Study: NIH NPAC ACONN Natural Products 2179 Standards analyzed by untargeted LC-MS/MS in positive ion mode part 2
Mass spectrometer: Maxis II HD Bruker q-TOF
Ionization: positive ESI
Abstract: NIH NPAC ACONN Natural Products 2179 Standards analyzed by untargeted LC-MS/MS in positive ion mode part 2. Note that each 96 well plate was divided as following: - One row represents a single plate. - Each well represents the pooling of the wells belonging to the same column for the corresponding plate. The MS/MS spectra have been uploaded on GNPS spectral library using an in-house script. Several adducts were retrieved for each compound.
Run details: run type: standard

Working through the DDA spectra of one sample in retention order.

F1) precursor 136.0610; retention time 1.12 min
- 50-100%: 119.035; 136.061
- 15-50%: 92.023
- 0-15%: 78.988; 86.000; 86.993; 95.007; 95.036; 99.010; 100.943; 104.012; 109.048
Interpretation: Ion formula C5H6N5+; adduct and structure open. Class: Imidazopyrimidines.

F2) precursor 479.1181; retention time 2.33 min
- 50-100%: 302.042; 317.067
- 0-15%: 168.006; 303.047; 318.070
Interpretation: Ion formula C22H23O12+; adduct and structure open.

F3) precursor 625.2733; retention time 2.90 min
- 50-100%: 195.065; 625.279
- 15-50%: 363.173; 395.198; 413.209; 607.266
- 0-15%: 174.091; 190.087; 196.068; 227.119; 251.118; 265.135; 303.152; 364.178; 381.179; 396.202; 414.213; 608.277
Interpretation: C33H41N2O10+; most likely C33H40N2O10 as [M+H]+. No structure assigned.
Ranked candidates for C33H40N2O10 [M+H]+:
- COC(=O)C1C2CC3c4[nH]c5cc(OC)ccc5c4C(O)CN3CC2CC(OC(=O)c2cc(OC)c(OC)c(OC)c2)C1OC (in silico) 13%
- COC(=O)C1C2CC3c4[nH]c5cc(OC)ccc5c4CC[N+]3([O-])CC2CC(OC(=O)c2cc(OC)c(OC)c(OC)c2)C1OC 5%
- COC(=O)C1C2CC3c4c(c5ccc(OC)cc5n4O)CCN3CC2CC(OC(=O)c2cc(OC)c(OC)c(OC)c2)C1OC 3%
- something else 79%

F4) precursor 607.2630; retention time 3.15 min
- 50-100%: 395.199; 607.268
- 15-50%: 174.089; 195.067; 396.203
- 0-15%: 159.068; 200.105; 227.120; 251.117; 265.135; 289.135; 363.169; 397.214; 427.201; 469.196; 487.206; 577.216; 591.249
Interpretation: C33H39N2O9+; most likely C33H38N2O9 as [M+H]+. No structure assigned.
Ranked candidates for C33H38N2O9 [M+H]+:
- COC(=O)C1C2CC3c4[nH]c5cc(OC)ccc5c4CCN3CC2=CC(OC(=O)c2cc(OC)c(OC)c(OC)c2)C1OC 21%
- something else 79%

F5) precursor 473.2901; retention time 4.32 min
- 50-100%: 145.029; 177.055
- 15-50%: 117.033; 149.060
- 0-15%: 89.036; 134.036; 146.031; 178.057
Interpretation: Ion formula C28H41O6+; adduct and structure open.

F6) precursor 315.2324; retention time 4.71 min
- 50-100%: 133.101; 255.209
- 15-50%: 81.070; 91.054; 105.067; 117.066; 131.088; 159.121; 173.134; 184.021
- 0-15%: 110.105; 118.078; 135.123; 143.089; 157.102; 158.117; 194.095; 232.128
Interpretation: Ion formula C21H31O2+; adduct and structure open.
